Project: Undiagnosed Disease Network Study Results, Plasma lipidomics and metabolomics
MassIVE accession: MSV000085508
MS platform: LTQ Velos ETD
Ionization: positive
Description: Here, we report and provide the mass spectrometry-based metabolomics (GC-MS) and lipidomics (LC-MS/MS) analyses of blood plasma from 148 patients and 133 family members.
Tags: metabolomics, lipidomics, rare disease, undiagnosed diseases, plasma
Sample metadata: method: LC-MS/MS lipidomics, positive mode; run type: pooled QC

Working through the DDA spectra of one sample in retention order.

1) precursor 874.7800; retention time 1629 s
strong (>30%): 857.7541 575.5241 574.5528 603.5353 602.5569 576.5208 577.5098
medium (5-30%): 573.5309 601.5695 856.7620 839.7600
No confident match or formula.

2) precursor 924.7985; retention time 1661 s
strong (>30%): 577.5193 [C37H69O4+] 603.5350 [C39H71O4+] 95.0854 [C7H11+] 625.5198 [C41H69O4+] 203.1797 [C15H23+] 651.5358 [C43H71O4+]
medium (5-30%): 109.1011 [C8H13+] 91.0540 [C7H7+] 121.1013 [C9H13+] 265.2526 [C18H33O+] 339.2899 [C21H39O3+] 119.0856 [C9H11+] 341.3051 [C21H41O3+] 133.1014 [C10H13+] 105.0698 [C8H9+] 131.0857 [C10H11+] 135.1170 [C10H15+] 123.1170 [C9H15+] 93.0697 [C7H9+] 337.2744 [C21H37O3+] 269.2266 [C20H29+] 97.1010 [C7H13+] 147.1169 [C11H15+] 623.5057 [C41H67O4+] 107.0855 [C8H11+] 627.5358 [C41H71O4+] 145.1015 [C11H13+] 117.0699 [C9H9+]
Lipid: TG 56:6 (C59H102O6, [M+NH4]+).

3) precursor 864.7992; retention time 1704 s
strong (>30%): 565.4850 [C35H65O5+] 591.5234 [C37H69NO4+•] 577.5090 [C36H67NO4+•]
medium (5-30%): 563.5269 605.5231 579.5051 847.7234 551.4821
Ion formula C54H106NO6+; adduct and structure open. Class: Glycerolipids. (p = 0.96)

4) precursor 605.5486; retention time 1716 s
strong (>30%): 605.5511 [precursor] 95.0854 [C7H11+]
medium (5-30%): 109.1012 [C8H13+] 97.1011 [C7H13+] 265.2529 [C18H33O+] 135.1171 [C10H15+] 121.1013 [C9H13+] 123.1170 [C9H15+] 111.1169 [C8H15+] 149.1327 [C11H17+] 247.2424 [C18H31+] 267.2686 [C18H35O+] 137.1327 [C10H17+]
weak (<5%): 151.1483 [C11H19+] 107.0856 [C8H11+] 93.0697 [C7H9+] 165.1639 [C12H21+] 163.1483 [C12H19+] 266.2561 249.2583 125.1326 [C9H17+] 96.0887 110.1045 153.1276 139.1119 [C9H15O+] 248.2460 111.0806 [C7H11O+] 177.1641 [C13H21+]
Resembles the [M+H-H2O]+ spectrum of DG 34:1 (m/z 577.5190); the precursor differs by +C2H4. Ion formula C39H73O4+. The scaffold is a hypothesis.
